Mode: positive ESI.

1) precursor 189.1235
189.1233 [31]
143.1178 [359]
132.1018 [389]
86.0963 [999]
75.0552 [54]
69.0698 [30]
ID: C8H17N2O3+; most likely C8H16N2O3 as [M+H]+. No structure assigned. Confidence 0.98. Elutes at 2.2 min.
Structure candidates for C8H16N2O3 [M+H]+, most likely first: Gly-Ile, CCC(C)C(NC(=O)CN)C(=O)O 0.08; Gly-Leu, CC(C)CC(NC(=O)CN)C(=O)O 0.08; not listed 0.84
Peak assignments: 189.1233 precursor; 143.1178 C7H15N2O+ (loss of CH2O2); 132.1018 C6H14NO2+ (loss of C2H3NO); 86.0963 C5H12N+ (loss of C3H5NO3); 75.0552 C2H7N2O+ (loss of C6H10O2)

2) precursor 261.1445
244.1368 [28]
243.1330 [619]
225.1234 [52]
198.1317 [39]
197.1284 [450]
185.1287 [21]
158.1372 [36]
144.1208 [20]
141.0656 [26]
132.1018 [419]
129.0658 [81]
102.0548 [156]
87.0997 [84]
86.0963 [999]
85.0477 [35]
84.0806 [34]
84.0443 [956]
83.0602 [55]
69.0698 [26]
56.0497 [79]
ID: C11H21N2O5+; most likely C11H20N2O5 as [M+H]+. No structure assigned. Confidence 0.99. Elutes at 2.2 min.
Structure candidates for C11H20N2O5 [M+H]+, most likely first: glutamylisoleucine, CCC(C)C(NC(=O)C(N)CCC(=O)O)C(=O)O 0.43; Glu-Leu, CC(C)CC(NC(=O)C(N)CCC(=O)O)C(=O)O 0.03; gamma-Glu-Ile, CCC(C)C(NC(=O)CCC(N)C(=O)O)C(=O)O 0.03; not listed 0.51
Peak assignments: 243.1330 C11H19N2O4+ (loss of H2O); 225.1234 C11H17N2O3+ (loss of 2 H2O); 197.1284 C10H17N2O2+ (loss of CH2O2 + H2O); 132.1018 C6H14NO2+ (loss of C5H7NO3); 129.0658 C5H9N2O2+ (loss of C6H12O3); 102.0548 C4H8NO2+ (loss of C7H13NO3); 86.0963 C5H12N+ (loss of C6H9NO5); 84.0443 C4H6NO+ (loss of C7H15NO4); 83.0602 C4H7N2+ (loss of C7H14O5); 56.0497 C3H6N+

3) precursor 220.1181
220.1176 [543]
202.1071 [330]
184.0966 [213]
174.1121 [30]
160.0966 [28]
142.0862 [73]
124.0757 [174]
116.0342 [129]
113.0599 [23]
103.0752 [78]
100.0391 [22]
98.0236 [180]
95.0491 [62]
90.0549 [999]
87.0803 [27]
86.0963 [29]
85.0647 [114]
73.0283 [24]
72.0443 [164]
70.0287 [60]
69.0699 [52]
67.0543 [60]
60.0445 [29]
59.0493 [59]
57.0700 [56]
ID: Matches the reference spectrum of pantothenic acid. Formula C9H17NO5, ion [M+H]+, structure CC(C)(CO)C(O)C(=O)NCCC(=O)O. Elutes at 2.2 min.
Peak assignments: 220.1176 precursor; 202.1071 C9H16NO4+ (loss of H2O); 184.0966 C9H14NO3+ (loss of 2 H2O); 174.1121 C8H16NO3+ (loss of CH2O2); 160.0966 C7H14NO3+ (piece *CNC(=O)C(O)C(C)(C)CO); 142.0862 C7H12NO2+ (loss of C2H6O3); 124.0757 C7H10NO+ (loss of C2H8O4); 116.0342 C4H6NO3+ (piece *C(=O)NCCC(=O)O); 113.0599 C6H9O2+ (loss of C3H9NO3); 103.0752 C5H11O2+ (piece *C(O)C(C)(C)CO); 100.0391 C4H6NO2+ (loss of C5H12O3); 98.0236 C4H4NO2+ (loss of C5H14O3); 95.0491 C6H7O+ (loss of C3H11NO4); 90.0549 C3H8NO2+ (loss of C6H10O3); 87.0803 C5H11O+ (loss of C4H7NO4); 86.0963 C5H12N+ (loss of C4H6O5); 85.0647 C5H9O+ (loss of C4H9NO4); 73.0283 C3H5O2+ (loss of C6H13NO3); 72.0443 C3H6NO+ (loss of C6H12O4); 70.0287 C3H4NO+ (loss of C6H14O4); 69.0699 C5H9+ (loss of C4H9NO5); 67.0543 C5H7+ (loss of C4H11NO5); 59.0493 C3H7O+ (loss of C6H11NO4); 57.0700 C4H9+ (loss of C5H9NO5)

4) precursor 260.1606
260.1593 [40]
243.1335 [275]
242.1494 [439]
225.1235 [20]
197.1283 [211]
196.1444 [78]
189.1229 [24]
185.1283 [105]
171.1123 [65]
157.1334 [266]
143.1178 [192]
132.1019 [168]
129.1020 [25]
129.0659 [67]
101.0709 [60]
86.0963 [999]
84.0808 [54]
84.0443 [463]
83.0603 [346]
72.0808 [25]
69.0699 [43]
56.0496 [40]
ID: C11H22N3O4+; most likely C11H21N3O4 as [M+H]+. No structure assigned. Likely class: Carboxylic acids and derivatives. Confidence 0.99. Elutes at 2.2 min.
Structure candidates for C11H21N3O4 [M+H]+, most likely first: Gln-Ile, CCC(C)C(NC(=O)C(N)CCC(N)=O)C(=O)O 0.13; Gln-Leu, CC(C)CC(NC(=O)C(N)CCC(N)=O)C(=O)O 0.04; not listed 0.83
Peak assignments: 260.1593 precursor; 243.1335 C11H19N2O4+ (loss of NH3); 242.1494 C11H20N3O3+ (loss of H2O); 197.1283 C10H17N2O2+ (loss of CH5NO2); 196.1444 C10H18N3O+ (loss of CH2O2 + H2O); 185.1283 C9H17N2O2+ (loss of C2H5NO2); 171.1123 C8H15N2O2+ (loss of C3H7NO2); 157.1334 C8H17N2O+ (loss of C3H5NO3); 143.1178 C7H15N2O+ (loss of C4H7NO3); 132.1019 C6H14NO2+ (loss of C5H8N2O2); 129.0659 C5H9N2O2+ (loss of C6H13NO2); 101.0709 C4H9N2O+ (loss of C7H13NO3); 86.0963 C5H12N+ (loss of C6H10N2O4); 84.0808 C5H10N+ (loss of C6H12N2O4); 84.0443 C4H6NO+ (loss of C7H16N2O3); 83.0603 C4H7N2+ (loss of C7H15NO4); 69.0699 C5H9+ (loss of C6H13N3O4)

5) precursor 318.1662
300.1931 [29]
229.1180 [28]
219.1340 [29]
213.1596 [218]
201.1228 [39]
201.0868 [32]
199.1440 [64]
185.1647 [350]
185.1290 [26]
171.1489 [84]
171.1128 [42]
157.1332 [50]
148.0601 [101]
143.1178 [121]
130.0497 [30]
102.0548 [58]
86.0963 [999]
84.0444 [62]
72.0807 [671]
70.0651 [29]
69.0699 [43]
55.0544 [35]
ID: C13H24N3O6+; most likely C13H23N3O6 as [M+H]+. No structure assigned. Confidence 0.99. Elutes at 2.2 min.
Structure candidates for C13H23N3O6 [M+H]+, most likely first: Ala-Val-Glu, CC(N)C(=O)NC(C(=O)NC(CCC(=O)O)C(=O)O)C(C)C 0.09; Val-Ala-Glu, CC(NC(=O)C(N)C(C)C)C(=O)NC(CCC(=O)O)C(=O)O 0.07; Gly-Ile-Glu, CCC(C)C(NC(=O)CN)C(=O)NC(CCC(=O)O)C(=O)O 0.03; not listed 0.81
Peak assignments: 213.1596 C11H21N2O2+ (loss of C2H3NO4); 199.1440 C10H19N2O2+ (loss of C3H5NO4); 185.1647 C10H21N2O+ (loss of C3H3NO5); 171.1489 C9H19N2O+ (loss of C4H5NO5); 171.1128 C8H15N2O2+ (loss of C5H9NO4); 157.1332 C8H17N2O+ (loss of C5H7NO5); 148.0601 C5H10NO4+ (loss of C8H14N2O2); 143.1178 C7H15N2O+ (loss of C6H9NO5); 102.0548 C4H8NO2+; 86.0963 C5H12N+; 84.0444 C4H6NO+; 72.0807 C4H10N+; 69.0699 C5H9+

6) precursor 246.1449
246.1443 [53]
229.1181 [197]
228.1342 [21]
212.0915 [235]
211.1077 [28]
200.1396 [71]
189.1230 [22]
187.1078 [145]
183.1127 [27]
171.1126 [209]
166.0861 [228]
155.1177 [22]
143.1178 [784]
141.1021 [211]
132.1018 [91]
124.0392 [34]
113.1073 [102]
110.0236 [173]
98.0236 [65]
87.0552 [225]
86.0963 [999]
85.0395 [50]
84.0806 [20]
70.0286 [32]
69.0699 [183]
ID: Level 3: related to the [M+H]+ ion of aspartylleucine, CC(C)CC(NC(=O)C(N)CC(=O)O)C(=O)O, with +HN -O (-0.9840 Da). Likely C10H19N3O4, observed as [M+H]+. Treat the relationship as a lead only. Elutes at 2.3 min.
Peak assignments: 246.1443 precursor; 229.1181 C10H17N2O4+ (loss of NH3); 228.1342 C10H18N3O3+ (loss of H2O); 211.1077 C10H15N2O3+ (loss of H2O + NH3); 200.1396 C9H18N3O2+ (loss of CH2O2); 189.1230 C8H17N2O3+ (loss of C2H3NO); 187.1078 C8H15N2O3+ (loss of C2H5NO); 183.1127 C9H15N2O2+ (loss of CH5NO2); 166.0861 C9H12NO2+ (loss of CH8N2O2); 155.1177 C8H15N2O+ (loss of C2H5NO3); 143.1178 C7H15N2O+ (loss of C3H5NO3); 141.1021 C7H13N2O+ (loss of C3H7NO3); 132.1018 C6H14NO2+ (loss of C4H6N2O2); 124.0392 C6H6NO2+ (loss of C4H14N2O2); 113.1073 C6H13N2+ (loss of C4H7NO4); 110.0236 C5H4NO2+ (loss of C5H16N2O2); 98.0236 C4H4NO2+ (loss of C6H16N2O2); 87.0552 C3H7N2O+ (loss of C7H13NO3); 86.0963 C5H12N+ (loss of C5H8N2O4); 85.0395 C3H5N2O+ (loss of C7H15NO3); 84.0806 C5H10N+ (loss of C5H10N2O4); 70.0286 C3H4NO+ (loss of C7H16N2O3); 69.0699 C5H9+ (loss of C5H11N3O4)

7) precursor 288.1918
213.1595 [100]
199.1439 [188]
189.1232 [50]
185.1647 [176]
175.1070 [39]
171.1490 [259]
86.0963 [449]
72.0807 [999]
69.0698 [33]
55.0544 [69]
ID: C13H26N3O4+; most likely C13H25N3O4 as [M+H]+. No structure assigned. Confidence 1.00. Elutes at 2.3 min.
Structure candidates for C13H25N3O4 [M+H]+, most likely first: Val-Val-Ala, CC(NC(=O)C(NC(=O)C(N)C(C)C)C(C)C)C(=O)O 0.27; Val-Ala-Val, CC(NC(=O)C(N)C(C)C)C(=O)NC(C(=O)O)C(C)C 0.07; not listed 0.66
Peak assignments: 213.1595 C11H21N2O2+ (loss of C2H5NO2); 199.1439 C10H19N2O2+ (loss of C3H7NO2); 189.1232 C8H17N2O3+ (loss of C5H9NO); 185.1647 C10H21N2O+ (loss of C3H5NO3); 171.1490 C9H19N2O+ (loss of C4H7NO3); 86.0963 C5H12N+; 72.0807 C4H10N+; 55.0544 C4H7+

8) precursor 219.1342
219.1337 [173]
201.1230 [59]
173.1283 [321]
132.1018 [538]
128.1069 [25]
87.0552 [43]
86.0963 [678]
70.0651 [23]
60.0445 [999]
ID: [M+H]+, C9H18N2O4, CC(C)CC(NC(=O)C(N)CO)C(=O)O, Serylleucine [level 2] Stereochemistry is not determined. Elutes at 2.3 min.
Peak assignments: 219.1337 precursor; 201.1230 C9H17N2O3+ (loss of H2O); 173.1283 C8H17N2O2+ (loss of CH2O2); 132.1018 C6H14NO2+ (loss of C3H5NO2); 128.1069 C7H14NO+ (loss of C2H5NO3); 87.0552 C3H7N2O+ (loss of C6H12O3); 86.0963 C5H12N+ (loss of C4H7NO4); 70.0651 C4H8N+ (loss of C5H11NO4); 60.0445 C2H6NO+ (loss of C7H13NO3)

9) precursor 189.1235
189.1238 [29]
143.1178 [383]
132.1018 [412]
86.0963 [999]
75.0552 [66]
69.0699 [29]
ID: C8H17N2O3+; most likely C8H16N2O3 as [M+H]+. No structure assigned. Confidence 0.98. Elutes at 2.3 min.
Structure candidates for C8H16N2O3 [M+H]+, most likely first: Gly-Ile, CCC(C)C(NC(=O)CN)C(=O)O 0.08; Gly-Leu, CC(C)CC(NC(=O)CN)C(=O)O 0.08; not listed 0.84
Peak assignments: 189.1238 precursor; 143.1178 C7H15N2O+ (loss of CH2O2); 132.1018 C6H14NO2+ (loss of C2H3NO); 86.0963 C5H12N+ (loss of C3H5NO3); 75.0552 C2H7N2O+ (loss of C6H10O2)

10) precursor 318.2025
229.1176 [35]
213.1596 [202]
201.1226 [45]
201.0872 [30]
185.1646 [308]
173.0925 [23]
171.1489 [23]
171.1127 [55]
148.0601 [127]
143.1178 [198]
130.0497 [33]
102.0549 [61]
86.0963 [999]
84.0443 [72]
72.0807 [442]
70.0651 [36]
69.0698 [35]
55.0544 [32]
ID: C14H28N3O5+; most likely C14H27N3O5 as [M+H]+. No structure assigned. Confidence 0.99. Elutes at 2.3 min.
Structure candidates for C14H27N3O5 [M+H]+, most likely first: Val-Ile-Ser, CCC(C)C(NC(=O)C(N)C(C)C)C(=O)NC(CO)C(=O)O 0.13; Val-Leu-Ser, CC(C)CC(NC(=O)C(N)C(C)C)C(=O)NC(CO)C(=O)O 0.06; Ile-Val-Ser, CCC(C)C(N)C(=O)NC(C(=O)NC(CO)C(=O)O)C(C)C 0.06; Leu-Val-Ser, CC(C)CC(N)C(=O)NC(C(=O)NC(CO)C(=O)O)C(C)C 0.03; not listed 0.72
Peak assignments: 213.1596 C11H21N2O2+ (loss of C3H7NO3); 201.1226 C9H17N2O3+ (loss of C5H11NO2); 185.1646 C10H21N2O+ (loss of C4H7NO4); 171.1127 C8H15N2O2+ (loss of C6H13NO3); 148.0601 C5H10NO4+ (loss of C9H18N2O); 143.1178 C7H15N2O+ (loss of C7H13NO4); 102.0549 C4H8NO2+; 86.0963 C5H12N+; 84.0443 C4H6NO+; 72.0807 C4H10N+

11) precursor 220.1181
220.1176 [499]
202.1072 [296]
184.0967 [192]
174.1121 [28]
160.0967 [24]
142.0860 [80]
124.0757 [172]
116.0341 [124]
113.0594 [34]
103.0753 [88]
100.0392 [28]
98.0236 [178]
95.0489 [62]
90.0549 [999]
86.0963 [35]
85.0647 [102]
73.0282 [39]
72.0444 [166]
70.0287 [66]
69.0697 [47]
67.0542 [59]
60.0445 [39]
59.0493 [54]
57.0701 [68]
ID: C9H17NO5, seen as [M+H]+. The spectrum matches pantothenic acid, CC(C)(CO)C(O)C(=O)NCCC(=O)O (MSI level 2). Elutes at 2.3 min.
Peak assignments: 220.1176 precursor; 202.1072 C9H16NO4+ (loss of H2O); 184.0967 C9H14NO3+ (loss of 2 H2O); 174.1121 C8H16NO3+ (loss of CH2O2); 160.0967 C7H14NO3+ (piece *CNC(=O)C(O)C(C)(C)CO); 142.0860 C7H12NO2+ (loss of C2H6O3); 124.0757 C7H10NO+ (loss of C2H8O4); 116.0341 C4H6NO3+ (piece *C(=O)NCCC(=O)O); 113.0594 C6H9O2+ (loss of C3H9NO3); 103.0753 C5H11O2+ (piece *C(O)C(C)(C)CO); 100.0392 C4H6NO2+ (loss of C5H12O3); 98.0236 C4H4NO2+ (loss of C5H14O3); 95.0489 C6H7O+ (loss of C3H11NO4); 90.0549 C3H8NO2+ (loss of C6H10O3); 86.0963 C5H12N+ (loss of C4H6O5); 85.0647 C5H9O+ (loss of C4H9NO4); 73.0282 C3H5O2+ (loss of C6H13NO3); 72.0444 C3H6NO+ (loss of C6H12O4); 70.0287 C3H4NO+ (loss of C6H14O4); 69.0697 C5H9+ (loss of C4H9NO5); 67.0542 C5H7+ (loss of C4H11NO5); 59.0493 C3H7O+ (loss of C6H11NO4); 57.0701 C4H9+ (loss of C5H9NO5)

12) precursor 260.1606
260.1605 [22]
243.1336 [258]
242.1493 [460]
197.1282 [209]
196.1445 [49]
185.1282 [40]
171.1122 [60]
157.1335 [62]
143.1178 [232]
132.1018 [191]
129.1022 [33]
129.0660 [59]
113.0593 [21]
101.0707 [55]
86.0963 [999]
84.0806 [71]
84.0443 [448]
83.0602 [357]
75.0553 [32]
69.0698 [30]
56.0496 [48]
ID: C11H22N3O4+; most likely C11H21N3O4 as [M+H]+. No structure assigned. Likely class: Carboxylic acids and derivatives. Confidence 0.99. Elutes at 2.3 min.
Structure candidates for C11H21N3O4 [M+H]+, most likely first: Gln-Ile, CCC(C)C(NC(=O)C(N)CCC(N)=O)C(=O)O 0.13; Gln-Leu, CC(C)CC(NC(=O)C(N)CCC(N)=O)C(=O)O 0.04; not listed 0.83
Peak assignments: 260.1605 precursor; 243.1336 C11H19N2O4+ (loss of NH3); 242.1493 C11H20N3O3+ (loss of H2O); 197.1282 C10H17N2O2+ (loss of CH5NO2); 196.1445 C10H18N3O+ (loss of CH2O2 + H2O); 171.1122 C8H15N2O2+ (loss of C3H7NO2); 157.1335 C8H17N2O+ (loss of C3H5NO3); 143.1178 C7H15N2O+ (loss of C4H7NO3); 132.1018 C6H14NO2+ (loss of C5H8N2O2); 129.0660 C5H9N2O2+ (loss of C6H13NO2); 101.0707 C4H9N2O+ (loss of C7H13NO3); 86.0963 C5H12N+ (loss of C6H10N2O4); 84.0806 C5H10N+ (loss of C6H12N2O4); 84.0443 C4H6NO+ (loss of C7H16N2O3); 83.0602 C4H7N2+ (loss of C7H15NO4); 56.0496 C3H6N+

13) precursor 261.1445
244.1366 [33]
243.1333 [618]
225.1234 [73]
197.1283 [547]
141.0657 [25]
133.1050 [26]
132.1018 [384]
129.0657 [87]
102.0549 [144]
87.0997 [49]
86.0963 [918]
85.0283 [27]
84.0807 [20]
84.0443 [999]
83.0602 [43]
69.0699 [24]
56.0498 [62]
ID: C11H21N2O5+; most likely C11H20N2O5 as [M+H]+. No structure assigned. Confidence 0.99. Elutes at 2.3 min.
Structure candidates for C11H20N2O5 [M+H]+, most likely first: glutamylisoleucine, CCC(C)C(NC(=O)C(N)CCC(=O)O)C(=O)O 0.43; Glu-Leu, CC(C)CC(NC(=O)C(N)CCC(=O)O)C(=O)O 0.03; gamma-Glu-Ile, CCC(C)C(NC(=O)CCC(N)C(=O)O)C(=O)O 0.03; not listed 0.51
Peak assignments: 243.1333 C11H19N2O4+ (loss of H2O); 225.1234 C11H17N2O3+ (loss of 2 H2O); 197.1283 C10H17N2O2+ (loss of CH2O2 + H2O); 132.1018 C6H14NO2+ (loss of C5H7NO3); 129.0657 C5H9N2O2+ (loss of C6H12O3); 102.0549 C4H8NO2+ (loss of C7H13NO3); 86.0963 C5H12N+ (loss of C6H9NO5); 84.0443 C4H6NO+ (loss of C7H15NO4); 83.0602 C4H7N2+ (loss of C7H14O5); 56.0498 C3H6N+

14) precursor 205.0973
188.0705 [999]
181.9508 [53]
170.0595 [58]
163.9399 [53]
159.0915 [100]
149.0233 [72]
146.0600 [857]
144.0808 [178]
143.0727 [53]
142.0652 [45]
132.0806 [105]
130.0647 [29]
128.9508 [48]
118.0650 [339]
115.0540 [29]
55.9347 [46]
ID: C11H12N2O2, seen as [M+H]+. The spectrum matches Tryptophan, NC(Cc1c[nH]c2ccccc12)C(=O)O (MSI level 2). Elutes at 2.3 min.
Peak assignments: 188.0705 C11H10NO2+ (loss of NH3); 170.0595 C11H8NO+ (loss of H2O + NH3); 159.0915 C10H11N2+ tryptophan immonium; 146.0600 C9H8NO+ (loss of C2H5NO); 144.0808 C10H10N+ (loss of CH3NO2); 142.0652 C10H8N+ (loss of CH5NO2); 132.0806 C9H10N+ (piece *Cc1c[nH]c2ccccc12); 130.0647 C9H8N+ indolylmethyl (quinolinium); 118.0650 C8H8N+ (piece *c1c[nH]c2ccccc12); 115.0540 C9H7+ (loss of C2H6N2O2)

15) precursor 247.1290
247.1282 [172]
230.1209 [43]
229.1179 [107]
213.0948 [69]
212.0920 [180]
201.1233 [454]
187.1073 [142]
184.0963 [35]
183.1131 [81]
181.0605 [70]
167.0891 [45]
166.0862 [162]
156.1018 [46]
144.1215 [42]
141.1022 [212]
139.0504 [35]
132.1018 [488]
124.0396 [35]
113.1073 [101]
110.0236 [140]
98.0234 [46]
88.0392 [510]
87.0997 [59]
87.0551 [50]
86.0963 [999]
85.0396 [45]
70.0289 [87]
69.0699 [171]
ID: [M+H]+ of aspartylleucine (C10H18N2O5); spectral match. CC(C)CC(NC(=O)C(N)CC(=O)O)C(=O)O Isomers are not excluded. Elutes at 2.3 min.
Peak assignments: 247.1282 precursor; 229.1179 C10H17N2O4+ (loss of H2O); 212.0920 C10H14NO4+ (loss of H2O + NH3); 201.1233 C9H17N2O3+ (loss of CH2O2); 187.1073 C8H15N2O3+ (loss of C2H4O2); 184.0963 C9H14NO3+ (loss of CH5NO2); 183.1131 C9H15N2O2+ (loss of CH2O2 + H2O); 166.0862 C9H12NO2+ (loss of CH7NO3); 156.1018 C8H14NO2+ (loss of C2H5NO3); 141.1022 C7H13N2O+ (loss of C3H6O4); 132.1018 C6H14NO2+ (loss of C4H5NO3); 124.0396 C6H6NO2+ (loss of C4H13NO3); 113.1073 C6H13N2+ (loss of C4H6O5); 110.0236 C5H4NO2+ (loss of C5H15NO3); 98.0234 C4H4NO2+ (loss of C6H15NO3); 88.0392 C3H6NO2+ (loss of C7H13NO3); 87.0551 C3H7N2O+ (loss of C7H12O4); 86.0963 C5H12N+ (loss of C5H7NO5); 85.0396 C3H5N2O+ (loss of C7H14O4); 70.0289 C3H4NO+ (loss of C7H15NO4); 69.0699 C5H9+ (loss of C5H10N2O5)

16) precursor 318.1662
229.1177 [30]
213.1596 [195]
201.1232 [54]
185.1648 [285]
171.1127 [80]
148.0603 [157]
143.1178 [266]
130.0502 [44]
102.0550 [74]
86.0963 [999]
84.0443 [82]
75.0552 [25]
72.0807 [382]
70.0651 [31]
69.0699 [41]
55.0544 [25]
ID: C13H24N3O6+; most likely C13H23N3O6 as [M+H]+. No structure assigned. Confidence 0.97. Elutes at 2.3 min.
Structure candidates for C13H23N3O6 [M+H]+, most likely first: Ala-Val-Glu, CC(N)C(=O)NC(C(=O)NC(CCC(=O)O)C(=O)O)C(C)C 0.09; Val-Ala-Glu, CC(NC(=O)C(N)C(C)C)C(=O)NC(CCC(=O)O)C(=O)O 0.07; Gly-Ile-Glu, CCC(C)C(NC(=O)CN)C(=O)NC(CCC(=O)O)C(=O)O 0.03; not listed 0.81
Peak assignments: 213.1596 C11H21N2O2+ (loss of C2H3NO4); 201.1232 C9H17N2O3+ (loss of C4H7NO3); 185.1648 C10H21N2O+ (loss of C3H3NO5); 171.1127 C8H15N2O2+ (loss of C5H9NO4); 148.0603 C5H10NO4+ (loss of C8H14N2O2); 143.1178 C7H15N2O+ (loss of C6H9NO5); 130.0502 C5H8NO3+ (loss of C8H16N2O3); 102.0550 C4H8NO2+; 86.0963 C5H12N+; 84.0443 C4H6NO+; 72.0807 C4H10N+; 69.0699 C5H9+

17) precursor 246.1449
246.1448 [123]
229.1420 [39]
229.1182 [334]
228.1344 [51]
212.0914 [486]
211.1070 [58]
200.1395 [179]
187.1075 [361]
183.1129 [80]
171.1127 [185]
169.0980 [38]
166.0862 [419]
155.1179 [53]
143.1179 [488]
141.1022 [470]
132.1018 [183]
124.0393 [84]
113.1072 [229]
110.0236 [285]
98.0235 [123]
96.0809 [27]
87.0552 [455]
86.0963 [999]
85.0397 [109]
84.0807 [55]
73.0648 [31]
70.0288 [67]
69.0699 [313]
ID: C10H20N3O4+; most likely C10H19N3O4 as [M+H]+. No structure assigned. Confidence 0.99. Elutes at 2.3 min.
Peak assignments: 246.1448 precursor; 229.1182 C10H17N2O4+ (loss of NH3); 228.1344 C10H18N3O3+ (loss of H2O); 211.1070 C10H15N2O3+ (loss of H2O + NH3); 200.1395 C9H18N3O2+ (loss of CH2O2); 187.1075 C8H15N2O3+ (loss of C2H5NO); 183.1129 C9H15N2O2+ (loss of CH5NO2); 171.1127 C8H15N2O2+ (loss of C2H5NO2); 166.0862 C9H12NO2+ (loss of CH8N2O2); 155.1179 C8H15N2O+ (loss of C2H5NO3); 143.1179 C7H15N2O+ (loss of C3H5NO3); 141.1022 C7H13N2O+ (loss of C3H7NO3); 132.1018 C6H14NO2+ (loss of C4H6N2O2); 124.0393 C6H6NO2+ (loss of C4H14N2O2); 113.1072 C6H13N2+ (loss of C4H7NO4); 110.0236 C5H4NO2+ (loss of C5H16N2O2); 98.0235 C4H4NO2+ (loss of C6H16N2O2); 87.0552 C3H7N2O+ (loss of C7H13NO3); 86.0963 C5H12N+ (loss of C5H8N2O4); 85.0397 C3H5N2O+ (loss of C7H15NO3); 84.0807 C5H10N+ (loss of C5H10N2O4); 70.0288 C3H4NO+ (loss of C7H16N2O3); 69.0699 C5H9+ (loss of C5H11N3O4)

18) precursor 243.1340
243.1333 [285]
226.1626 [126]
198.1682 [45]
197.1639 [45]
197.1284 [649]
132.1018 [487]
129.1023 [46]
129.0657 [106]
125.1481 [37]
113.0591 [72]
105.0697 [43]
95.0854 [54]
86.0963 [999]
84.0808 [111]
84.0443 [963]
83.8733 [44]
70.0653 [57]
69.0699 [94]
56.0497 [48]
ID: Ion formula C11H19N2O4+; adduct and structure open. Confidence 1.00. Elutes at 2.3 min.
Peak assignments: 243.1333 precursor; 197.1284 C10H17N2O2+ (loss of CH2O2); 132.1018 C6H14NO2+ (loss of C5H5NO2); 129.1023 C6H13N2O+ (loss of C5H6O3); 129.0657 C5H9N2O2+ (loss of C6H10O2); 113.0591 C6H9O2+ (loss of C5H10N2O2); 105.0697 C8H9+ (loss of C3H10N2O4); 95.0854 C7H11+ (loss of C4H8N2O4); 86.0963 C5H12N+ (loss of C6H7NO4); 84.0808 C5H10N+ (loss of C6H9NO4); 84.0443 C4H6NO+ (loss of C7H13NO3); 70.0653 C4H8N+ (loss of C7H11NO4); 69.0699 C5H9+ (loss of C6H10N2O4); 56.0497 C3H6N+ (loss of C8H13NO4)

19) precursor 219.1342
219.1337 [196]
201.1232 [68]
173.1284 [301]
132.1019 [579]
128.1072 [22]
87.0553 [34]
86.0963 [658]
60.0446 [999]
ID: Level 2: Serylleucine | C9H18N2O4 | [M+H]+ | CC(C)CC(NC(=O)C(N)CO)C(=O)O Regioisomers cannot be ruled out by MS2. Elutes at 2.3 min.
Peak assignments: 219.1337 precursor; 201.1232 C9H17N2O3+ (loss of H2O); 173.1284 C8H17N2O2+ (loss of CH2O2); 132.1019 C6H14NO2+ (loss of C3H5NO2); 128.1072 C7H14NO+ (loss of C2H5NO3); 87.0553 C3H7N2O+ (loss of C6H12O3); 86.0963 C5H12N+ (loss of C4H7NO4); 60.0446 C2H6NO+ (loss of C7H13NO3)

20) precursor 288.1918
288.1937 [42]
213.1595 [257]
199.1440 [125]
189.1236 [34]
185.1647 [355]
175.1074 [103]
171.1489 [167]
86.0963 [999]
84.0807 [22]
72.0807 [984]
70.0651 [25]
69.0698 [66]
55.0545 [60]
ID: C13H26N3O4+; most likely C13H25N3O4 as [M+H]+. No structure assigned. Confidence 1.00. Elutes at 2.3 min.
Structure candidates for C13H25N3O4 [M+H]+, most likely first: Ile-Val-Gly, CCC(C)C(N)C(=O)NC(C(=O)NCC(=O)O)C(C)C 0.43; Val-Ile-Gly, CCC(C)C(NC(=O)C(N)C(C)C)C(=O)NCC(=O)O 0.04; not listed 0.53
Peak assignments: 288.1937 precursor; 213.1595 C11H21N2O2+ (loss of C2H5NO2); 199.1440 C10H19N2O2+ (loss of C3H7NO2); 185.1647 C10H21N2O+ (loss of C3H5NO3); 175.1074 C7H15N2O3+ (loss of C6H11NO); 171.1489 C9H19N2O+ (loss of C4H7NO3); 86.0963 C5H12N+; 72.0807 C4H10N+; 69.0698 C5H9+; 55.0545 C4H7+

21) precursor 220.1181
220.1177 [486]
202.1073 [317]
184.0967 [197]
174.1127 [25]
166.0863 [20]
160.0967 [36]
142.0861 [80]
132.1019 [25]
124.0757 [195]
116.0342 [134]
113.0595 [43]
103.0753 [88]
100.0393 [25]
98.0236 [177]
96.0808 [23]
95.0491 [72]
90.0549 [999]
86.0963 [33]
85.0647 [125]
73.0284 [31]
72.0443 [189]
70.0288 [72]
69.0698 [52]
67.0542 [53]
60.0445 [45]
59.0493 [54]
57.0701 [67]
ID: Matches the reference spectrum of pantothenic acid. Formula C9H17NO5, ion [M+H]+, structure CC(C)(CO)C(O)C(=O)NCCC(=O)O. Elutes at 2.3 min.
Peak assignments: 220.1177 precursor; 202.1073 C9H16NO4+ (loss of H2O); 184.0967 C9H14NO3+ (loss of 2 H2O); 174.1127 C8H16NO3+ (loss of CH2O2); 166.0863 C9H12NO2+ (loss of 3 H2O); 160.0967 C7H14NO3+ (piece *CNC(=O)C(O)C(C)(C)CO); 142.0861 C7H12NO2+ (loss of C2H6O3); 124.0757 C7H10NO+ (loss of C2H8O4); 116.0342 C4H6NO3+ (piece *C(=O)NCCC(=O)O); 113.0595 C6H9O2+ (loss of C3H9NO3); 103.0753 C5H11O2+ (piece *C(O)C(C)(C)CO); 100.0393 C4H6NO2+ (loss of C5H12O3); 98.0236 C4H4NO2+ (loss of C5H14O3); 96.0808 C6H10N+ (loss of C3H8O5); 95.0491 C6H7O+ (loss of C3H11NO4); 90.0549 C3H8NO2+ (loss of C6H10O3); 86.0963 C5H12N+ (loss of C4H6O5); 85.0647 C5H9O+ (loss of C4H9NO4); 73.0284 C3H5O2+ (loss of C6H13NO3); 72.0443 C3H6NO+ (loss of C6H12O4); 70.0288 C3H4NO+ (loss of C6H14O4); 69.0698 C5H9+ (loss of C4H9NO5); 67.0542 C5H7+ (loss of C4H11NO5); 59.0493 C3H7O+ (loss of C6H11NO4); 57.0701 C4H9+ (loss of C5H9NO5)

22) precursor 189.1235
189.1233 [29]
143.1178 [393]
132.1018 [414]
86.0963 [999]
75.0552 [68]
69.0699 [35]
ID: C8H17N2O3+; most likely C8H16N2O3 as [M+H]+. No structure assigned. Confidence 0.98. Elutes at 2.3 min.
Structure candidates for C8H16N2O3 [M+H]+, most likely first: Gly-Ile, CCC(C)C(NC(=O)CN)C(=O)O 0.08; Gly-Leu, CC(C)CC(NC(=O)CN)C(=O)O 0.08; not listed 0.84
Peak assignments: 189.1233 precursor; 143.1178 C7H15N2O+ (loss of CH2O2); 132.1018 C6H14NO2+ (loss of C2H3NO); 86.0963 C5H12N+ (loss of C3H5NO3); 75.0552 C2H7N2O+ (loss of C6H10O2)

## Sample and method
Organism or sample type: Mus musculus
Acquired on: Q Exactive
Title: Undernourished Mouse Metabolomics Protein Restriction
